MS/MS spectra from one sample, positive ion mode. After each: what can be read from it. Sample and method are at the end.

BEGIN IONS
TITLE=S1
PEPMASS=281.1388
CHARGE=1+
57.033 21 C3H5O+
61.028 17 C2H5O2+
67.054 4 C5H7+
69.033 55 C4H5O+
73.028 4 C3H5O2+
81.033 5 C5H5O+
81.070 5 C6H9+
83.049 17 C5H7O+
85.028 18 C4H5O2+
91.054 8 C7H7+
95.085 5 C7H11+
99.045 4
105.070 6 C8H9+
107.085 100 C8H11+
109.065 4 C7H9O+
111.044 8 C6H7O2+
119.085 10 C9H11+
135.080 65 C9H11O+
END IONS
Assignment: Ion formula C15H21O5+; adduct and structure open. (p = 1.00). Elutes at 9.2 min.
Ranked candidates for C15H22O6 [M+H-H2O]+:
- Cc1ccc(C2OC(CO)C(O)C(C(O)CO)O2)cc1C (0.27)
- Cc1ccc(C2OCC(O)C(C(O)C(O)CO)O2)cc1C (0.09)
- Cc1ccc(C2OCC(O)C(C(O)C(O)CO)O2)c(C)c1 (0.07)
- something else (0.57)

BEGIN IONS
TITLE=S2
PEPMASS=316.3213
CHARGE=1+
70.065 28
71.085 14 C5H11+
88.075 74
106.086 100
222.927 4
228.008 4
246.740 5
256.062 4
316.322 67 C19H42NO2+ (precursor)
END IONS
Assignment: Ion formula C19H42NO2+; adduct and structure open. (p = 1.00). Elutes at 9.3 min.

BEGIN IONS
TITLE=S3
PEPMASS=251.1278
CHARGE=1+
57.070 100 C4H9+
68.997 11 C3HO2+
69.070 12 C5H9+
79.054 5 C6H7+
81.070 31 C6H9+
93.070 4
97.065 17 C6H9O+
107.049 3
107.085 5 C8H11+
119.085 4 C9H11+
135.044 3
149.060 10 C9H9O2+
149.133 3
159.117 7 C12H15+ (C2H4O4 lost)
177.128 21 C12H17O+ (C2H2O3 lost)
195.065 6 C10H11O4+ (C4H8 lost)
205.123 4 C13H17O2+ (CH2O2 lost)
251.128 6 C14H19O4+ (precursor)
END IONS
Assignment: Ion C14H19O4+, likely [M+H]+ of C14H18O4; structure open. (p = 0.99). Elutes at 9.3 min.
Ranked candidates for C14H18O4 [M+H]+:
- 3,6-ditert-butylfuro[3,2-b]furan-2,5-dione, CC(C)(C)C1=C2OC(=O)C(C(C)(C)C)=C2OC1=O (0.10)
- 1,4-ditert-butylfuro[3,4-c]furan-3,6-dione, CC(C)(C)C1=C2C(=O)OC(C(C)(C)C)=C2C(=O)O1 (0.07)
- C=CC1(C)COC(=O)C12OC(C(C)CC)=CC2=O (0.06)
- something else (0.77)

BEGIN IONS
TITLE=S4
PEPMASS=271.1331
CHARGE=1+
95.085 4 C7H11+
147.080 12 C10H11O+
164.840 3
182.110 8 C14H14+•
197.133 22 C15H17+ (C2H2O3 lost)
201.091 38 C13H13O2+ (C4H6O lost)
201.127 13 C14H17O+ (C3H2O2 lost)
207.117 10 C16H15+ (CH2O2 + H2O lost)
210.104 16 C15H14O+•
225.128 81 C16H17O+ (CH2O2 lost)
229.087 27 C14H13O3+ (C3H6 lost)
243.138 8 C16H19O2+ (CO lost)
253.123 66 C17H17O2+ (H2O lost)
256.110 6
271.134 100 C17H19O3+ (precursor)
END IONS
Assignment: Ion formula C17H19O3+; adduct and structure open. (p = 0.99). Elutes at 9.3 min.

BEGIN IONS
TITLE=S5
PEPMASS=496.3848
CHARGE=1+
87.044 6 C4H7O2+
89.059 100 C4H9O2+
109.102 4
133.086 54 C6H13O3+
177.112 11 C8H17O4+
179.179 4
195.123 6 C8H19O5+
197.190 12 C13H25O+
211.005 3
239.150 6
283.176 76 C12H27O7+
288.014 3
END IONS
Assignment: Ion C25H54NO8+, likely [M+NH4]+ of C25H50O8; structure open. (p = 0.93). Elutes at 9.4 min.

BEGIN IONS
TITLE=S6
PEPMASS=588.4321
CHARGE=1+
77.889 3
87.044 6 C4H7O2+
89.059 100 C4H9O2+
108.864 2
117.091 7 C6H13O2+
120.004 3
133.086 45 C6H13O3+
150.148 3
165.137 2
166.087 3
175.097 2
177.112 10 C8H17O4+
201.185 4 C12H25O2+
221.138 5 C10H21O5+
399.455 2
459.283 3
487.224 3
583.553 3
END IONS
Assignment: Ion C28H62NO11+, likely [M+NH4]+ of C28H58O11; structure open. (p = 0.96). Elutes at 9.4 min.
Ranked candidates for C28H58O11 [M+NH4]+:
- CCCCCCCCOCCOCCOCCOCCOCCOCCOCCOCCOCCOCCO (0.35)
- CCCCC(CC)COCCOCCOCCOCCOCCOCCOCCOCCOCCOCCO (0.07)
- something else (0.58)

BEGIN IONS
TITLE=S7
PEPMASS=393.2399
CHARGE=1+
67.054 10 C5H7+
69.070 9
71.085 7
81.070 17 C6H9+
83.085 11 C6H11+
85.101 3 C6H13+
95.085 27 C7H11+
97.101 7 C7H13+
98.984 39 H4O4P+
109.101 14 C8H13+
123.117 5 C9H15+
137.132 2 C10H17+
155.010 100 C3H8O5P+
END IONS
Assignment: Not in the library, but it fragments like LPA 18:1 offset by -44.0262 = -C2H4O. Ion C19H38O6P+, neutral C19H37O6P. The scaffold is a hypothesis. Elutes at 9.5 min.

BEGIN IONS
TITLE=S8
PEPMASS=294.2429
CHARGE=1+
67.054 32 C5H7+
71.085 100 C5H11+
79.054 28 C6H7+
81.070 41 C6H9+
91.054 20 C7H7+
93.070 41 C7H9+
95.085 40 C7H11+
105.070 20 C8H9+
107.085 19 C8H11+
109.101 19 C8H13+
119.085 21 C9H11+
133.101 18 C10H13+
135.117 18 C10H15+
145.101 20 C11H13+
151.112 43 C10H15O+
161.132 37 C12H17+
163.112 19 C11H15O+
179.143 27 C12H19O+
END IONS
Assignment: Ion formula C18H32NO2+; adduct and structure open. (p = 0.98). Elutes at 9.6 min.

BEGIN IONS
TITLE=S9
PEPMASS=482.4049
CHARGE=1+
81.070 3
87.044 4
89.060 100
95.085 3
109.102 2
116.096 2
133.087 64
165.164 3
177.113 13
183.175 11
195.123 5 C8H19O5+
239.151 6
283.178 57
338.372 2
430.920 2
END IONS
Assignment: Ion C25H56NO7+, likely [M+NH4]+ of C25H52O7; structure open. (p = 0.92). Elutes at 9.6 min.
Ranked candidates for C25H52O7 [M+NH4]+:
- CCCCCCCCCCCCCOCCOCCOCCOCCOCCOCCO (0.28)
- CCCCCCCCCCCC(C)OCCOCCOCCOCCOCCOCCO (in silico) (0.06)
- something else (0.66)

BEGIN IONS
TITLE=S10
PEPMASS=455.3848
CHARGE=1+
69.070 3
70.065 100 C4H8N+
71.049 10 C4H7O+
84.081 21 C5H10N+
88.076 3
89.060 3
112.076 16 C6H10NO+
114.055 40 C5H8NO2+
126.091 15 C7H12NO+
129.139 26 C7H17N2+
130.123 21 C7H16NO+
171.150 6 C9H19N2O+
173.129 8 C8H17N2O2+
174.113 7 C8H16NO3+
282.281 4
352.322 8 C22H42NO2+
411.396 18
455.386 26 C26H51N2O4+ (precursor)
END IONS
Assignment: Ion formula C26H51N2O4+; adduct and structure open. (p = 0.99). Elutes at 9.6 min.

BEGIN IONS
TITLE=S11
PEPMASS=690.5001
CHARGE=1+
87.044 13 C4H7O2+
89.059 100 C4H9O2+
131.070 4
133.086 60 C6H13O3+
175.097 2
177.113 10 C8H17O4+
221.136 4
273.886 2
283.178 3
503.025 2
547.334 15 C24H51O13+
547.420 3
549.490 4
690.498 3 C33H72NO13+ (precursor)
END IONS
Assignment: Ion C33H72NO13+, likely [M+NH4]+ of C33H68O13; structure open. (p = 0.93). Elutes at 9.7 min.
Ranked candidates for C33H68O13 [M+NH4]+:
- CCCCCCCCCOCCOCCOCCOCCOCCOCCOCCOCCOCCOCCOCCOCCO (0.53)
- something else (0.47)

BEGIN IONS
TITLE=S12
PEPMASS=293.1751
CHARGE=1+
57.070 76 C4H9+
87.007 9 C3H3O3+
93.980 2
121.101 2
135.044 7 C8H7O2+
147.080 2
163.111 26 C11H15O+
175.075 4 C11H11O2+
191.106 7 C12H15O2+
203.143 26 C14H19O+ (C3H6O3 lost)
207.943 2
209.117 8 C12H17O3+ (C5H8O lost)
219.174 100 C15H23O+ (C2H2O3 lost)
237.112 15 C13H17O4+ (C4H8 lost)
265.180 6 C16H25O3+ (CO lost)
293.175 10 C17H25O4+ (precursor)
END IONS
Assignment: Ion C17H25O4+, likely [M+H]+ of C17H24O4; structure open. (p = 0.99). Elutes at 9.7 min.
Ranked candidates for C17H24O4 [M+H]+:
- 3-(3,5-ditert-butyl-4-hydroxyphenyl)-2-oxopropanoic acid, CC(C)(C)c1cc(CC(=O)C(=O)O)cc(C(C)(C)C)c1O (0.48)
- something else (0.52)

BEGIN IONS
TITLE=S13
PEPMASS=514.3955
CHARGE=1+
71.085 18 C5H11+
73.065 5 C4H9O+
85.101 9 C6H13+
87.044 5 C4H7O2+
89.060 100 C4H9O2+
117.091 5 C6H13O2+
133.086 45 C6H13O3+
171.174 3
177.112 11 C8H17O4+
215.201 4 C13H27O2+
221.138 4 C10H21O5+
259.227 4
327.200 2
371.229 7 C16H35O9+
497.371 7
514.396 2 C25H56NO9+ (precursor)
END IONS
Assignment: Ion C25H56NO9+, likely [M+NH4]+ of C25H52O9; structure open. Likely class: Organooxygen compounds. (p = 0.93). Elutes at 9.8 min.
Ranked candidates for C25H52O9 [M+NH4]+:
- CCCCCCCCCOCCOCCOCCOCCOCCOCCOCCOCCO (0.46)
- CC(C)CCCCCCOCCOCCOCCOCCOCCOCCOCCOCCO (in silico) (0.03)
- something else (0.51)

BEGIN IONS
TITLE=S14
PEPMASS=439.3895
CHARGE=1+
67.054 7 C5H7+
69.069 17 C5H9+
70.065 27 C4H8N+
71.049 14 C4H7O+
81.069 13 C6H9+
83.085 22 C6H11+
89.059 6
95.085 13 C7H11+
97.101 20 C7H13+
109.101 6 C8H13+
116.070 23 C5H10NO2+
121.101 12 C9H13+
135.116 11 C10H15+
247.241 7 C18H31+
265.252 15 C18H33O+
336.326 7 C22H42NO+
380.316 81 C23H42NO3+ (C3H9N lost)
439.389 100 C26H51N2O3+ (precursor)
END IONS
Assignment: Ion formula C26H51N2O3+; adduct and structure open. (p = 0.99). Elutes at 9.9 min.

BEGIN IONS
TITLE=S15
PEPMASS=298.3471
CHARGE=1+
57.070 10 C4H9+
58.065 2 C3H8N+
67.054 1
69.070 2 C5H9+
71.085 3 C5H11+
72.080 4 C4H10N+
74.096 38 C4H12N+
81.070 1
83.085 1
85.101 1 C6H13+
95.085 1
109.101 1
298.347 100 C20H44N+ (precursor)
END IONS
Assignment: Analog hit: cetrimonium | CCCCCCCCCCCCCCCC[N+](C)(C)C | [M]+ | delta +14.0157 | +CH2. Ion formula C20H44N+. Most simply one more CH2 (methylated form or homolog), position undetermined. The link is tentative. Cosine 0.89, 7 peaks. Elutes at 9.9 min.

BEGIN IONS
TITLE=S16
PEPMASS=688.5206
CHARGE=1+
87.044 11 C4H7O2+
89.059 100 C4H9O2+
117.091 2
131.070 2
133.086 59 C6H13O3+
177.112 11 C8H17O4+
199.151 2
210.919 2
221.139 3
283.177 3
327.203 2
415.252 3
459.281 4 C20H43O11+
503.308 19 C22H47O12+
688.530 2
END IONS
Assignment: Ion C34H74NO12+, likely [M+NH4]+ of C34H70O12; structure open. Likely class: Organooxygen compounds. (p = 0.89). Elutes at 9.9 min.
Ranked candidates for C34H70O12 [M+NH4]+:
- CCCCCCCCCCCCOCCOCCOCCOCCOCCOCCOCCOCCOCCOCCOCCO (0.36)
- CCCCCCCCCCC(C)OCCOCCOCCOCCOCCOCCOCCOCCOCCOCCOCCO (in silico) (0.04)
- something else (0.60)

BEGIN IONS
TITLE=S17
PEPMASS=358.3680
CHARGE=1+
70.065 11 C4H8N+
84.044 14
88.076 25 C4H10NO+
102.091 7 C5H12NO+
106.086 22 C4H12NO2+
117.959 8
130.050 9
148.061 12
202.856 5
325.111 5
340.359 6
358.369 100 C22H48NO2+ (precursor)
END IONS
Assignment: Ion formula C22H48NO2+; adduct and structure open. (p = 0.98). Elutes at 10.0 min.
Ranked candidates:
- Stearyldiethanolamine, CCCCCCCCCCCCCCCCCCN(CCO)CCO as [M+H]+ (0.30)
- behenic-acid, CCCCCCCCCCCCCCCCCCCCCC(=O)O as [M+NH4]+ (0.05)
- something else (0.65)

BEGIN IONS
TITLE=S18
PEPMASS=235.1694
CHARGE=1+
57.070 100 C4H9+
110.071 3
123.044 4 C7H7O2+
179.107 32 C11H15O2+ (C4H8 lost)
235.170 39 C15H23O2+ (precursor)
END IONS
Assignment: Ion formula C15H23O2+; adduct and structure open. (p = 1.00). Elutes at 10.0 min.

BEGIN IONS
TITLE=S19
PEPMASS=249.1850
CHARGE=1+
57.070 100 C4H9+
137.060 33 C8H9O2+
175.111 3
193.122 74 C12H17O2+ (C4H8 lost)
249.185 39 C16H25O2+ (precursor)
END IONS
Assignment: Ion formula C16H25O2+; adduct and structure open. (p = 1.00). Elutes at 10.0 min.

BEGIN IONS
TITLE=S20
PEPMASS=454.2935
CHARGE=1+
67.054 2
69.069 6 C5H9+
71.085 4 C5H11+
81.070 7 C6H9+
83.085 6 C6H11+
85.101 3
89.059 20 C4H9O2+
95.085 7 C7H11+
97.101 4 C7H13+
109.101 6 C8H13+
111.117 2
123.116 3
133.086 10 C6H13O3+
239.149 11
257.247 3
282.280 5 C18H36NO+
313.274 100 C19H37O3+
448.773 2
END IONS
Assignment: lysophosphatidylethanolamine; LPE 16:0; C21H44NO7P; [M+H]+. Elutes at 10.0 min.

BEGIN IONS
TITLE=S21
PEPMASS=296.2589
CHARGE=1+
57.070 35 C4H9+
67.054 86 C5H7+
69.070 76 C5H9+
71.085 19 C5H11+
79.054 42 C6H7+
81.070 100 C6H9+
83.085 38 C6H11+
93.070 55 C7H9+
95.085 89 C7H11+
97.065 14 C6H9O+
97.101 16 C7H13+
107.085 48 C8H11+
109.101 50 C8H13+
121.101 42 C9H13+
123.117 17 C9H15+
135.117 47 C10H15+
149.132 14 C11H17+
153.127 18 C10H17O+
END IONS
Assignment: Ion formula C18H34NO2+; adduct and structure open. (p = 1.00). Elutes at 10.0 min.

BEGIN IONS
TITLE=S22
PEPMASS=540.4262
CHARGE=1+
81.070 7 C6H9+
84.081 2
89.059 32
95.085 2
102.091 16 C5H12NO+
123.117 31 C9H15+
133.086 22
177.112 4
197.190 6 C13H25O+
239.149 2
283.263 26 C18H35O2+
300.290 3
327.201 16
340.321 100 C21H42NO2+
366.336 4 C23H44NO2+
540.426 20 C31H58NO6+ (precursor)
END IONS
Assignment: Ion C31H58NO6+, likely [M+H]+ of C31H57NO6; structure open. (p = 0.92). Elutes at 10.0 min.
Ranked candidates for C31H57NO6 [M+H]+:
- CCCCCCCCCCCCCCCC(=O)OCCN1C(C)(C)CC(OC(=O)CCC(=O)O)CC1(C)C (in silico) (0.23)
- something else (0.77)

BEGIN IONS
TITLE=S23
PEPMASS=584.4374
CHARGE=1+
81.070 3
87.044 4
89.059 100 C4H9O2+
95.085 3
109.100 2
131.070 2
133.085 59 C6H13O3+
177.112 12 C8H17O4+
179.179 3
197.189 12 C13H25O+
221.138 3
283.175 5 C12H27O7+
327.201 5 C14H31O8+
371.227 44 C16H35O9+
END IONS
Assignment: Ion C29H62NO10+, likely [M+NH4]+ of C29H58O10; structure open. (p = 0.98). Elutes at 10.1 min.
Ranked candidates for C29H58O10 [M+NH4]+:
- CCCCCCCCCCCCC(=O)OCCOCCOCCOCCOCCOCCOCCOCCO (in silico) (0.11)
- something else (0.89)

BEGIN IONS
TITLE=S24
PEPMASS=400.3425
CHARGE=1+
70.065 7 C4H8N+
73.028 44 C3H5O2+
116.070 60 C5H10NO2+
119.085 12 C9H11+
134.081 23 C5H12NO3+
311.295 100 C20H39O2+ (C3H7NO2 lost)
END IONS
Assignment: Ion formula C23H46NO4+; adduct and structure open. (p = 1.00). Elutes at 10.1 min.

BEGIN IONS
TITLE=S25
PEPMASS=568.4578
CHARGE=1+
81.070 5 C6H9+
84.081 3
89.060 7
102.091 13 C5H12NO+
123.117 28 C9H15+
133.086 5
233.863 2
311.295 30 C20H39O2+
327.205 3
328.321 3
368.352 100 C23H46NO2+
394.367 4 C25H48NO2+
404.105 2
568.457 18 C33H62NO6+ (precursor)
END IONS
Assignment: Ion formula C33H62NO6+; adduct and structure open. Likely class: Fatty Acyls. (p = 0.99). Elutes at 10.3 min.

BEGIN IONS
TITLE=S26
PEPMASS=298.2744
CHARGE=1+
57.070 61 C4H9+
67.054 46 C5H7+
69.070 47 C5H9+
71.086 45 C5H11+
81.070 100 C6H9+
83.086 41 C6H11+
85.101 20 C6H13+
93.070 13 C7H9+
95.086 93 C7H11+
97.102 27 C7H13+
107.086 12 C8H11+
109.102 40 C8H13+
119.086 13 C9H11+
121.102 14 C9H13+
123.117 15 C9H15+
133.102 12 C10H13+
137.134 13
147.118 10 C11H15+
END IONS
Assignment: Ion formula C18H36NO2+; adduct and structure open. (p = 1.00). Elutes at 10.4 min.

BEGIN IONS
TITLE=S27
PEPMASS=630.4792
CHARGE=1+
87.044 8 C4H7O2+
89.059 100 C4H9O2+
131.070 2
133.086 63 C6H13O3+
177.112 14 C8H17O4+
221.138 3
283.175 2
371.227 2
415.254 3
459.280 26 C20H43O11+
630.478 3 C31H68NO11+ (precursor)
END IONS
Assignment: Ion C31H68NO11+, likely [M+NH4]+ of C31H64O11; structure open. (p = 0.99). Elutes at 10.4 min.
Ranked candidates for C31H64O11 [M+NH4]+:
- CCCCCCCCCCCOCCOCCOCCOCCOCCOCCOCCOCCOCCOCCO (0.13)
- CCCCCCCCCC(C)OCCOCCOCCOCCOCCOCCOCCOCCOCCOCCO (in silico) (0.03)
- something else (0.84)

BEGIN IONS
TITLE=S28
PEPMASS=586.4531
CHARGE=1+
87.044 6 C4H7O2+
89.059 100 C4H9O2+
90.063 14
133.086 53 C6H13O3+
134.089 13
177.112 10 C8H17O4+
178.116 4
221.139 3
283.176 2
327.202 3
327.291 4
372.231 2
415.255 12 C18H39O10+
416.258 21
519.262 2
END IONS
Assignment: Ion C29H64NO10+, likely [M+NH4]+ of C29H60O10; structure open. (p = 0.94). Elutes at 10.5 min.
Ranked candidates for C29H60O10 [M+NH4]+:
- CCCCCCCCCCCOCCOCCOCCOCCOCCOCCOCCOCCOCCO (0.17)
- CCCCCCCCCC(C)OCCOCCOCCOCCOCCOCCOCCOCCOCCO (in silico) (0.05)
- something else (0.78)

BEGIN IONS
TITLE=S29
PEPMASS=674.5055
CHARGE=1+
87.044 10 C4H7O2+
89.060 100 C4H9O2+
131.070 3
133.086 64 C6H13O3+
177.113 13 C8H17O4+
221.139 3
239.149 2
283.176 3
327.203 2
459.281 5 C20H43O11+
503.308 20 C22H47O12+
674.506 3 C33H72NO12+ (precursor)
END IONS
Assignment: Ion C33H72NO12+, likely [M+NH4]+ of C33H68O12; structure open. (p = 0.95). Elutes at 10.5 min.
Ranked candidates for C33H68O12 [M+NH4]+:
- CCCCCCCCCCCOCCOCCOCCOCCOCCOCCOCCOCCOCCOCCOCCO (0.26)
- CCCCCCCCCC(C)OCCOCCOCCOCCOCCOCCOCCOCCOCCOCCOCCO (in silico) (0.04)
- something else (0.70)

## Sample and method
Source: Amycolatopsis japonicum
Mass spectrometer: Orbitrap ID-X
Preparation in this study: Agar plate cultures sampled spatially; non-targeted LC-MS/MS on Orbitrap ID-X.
Setting: agar plate
Study: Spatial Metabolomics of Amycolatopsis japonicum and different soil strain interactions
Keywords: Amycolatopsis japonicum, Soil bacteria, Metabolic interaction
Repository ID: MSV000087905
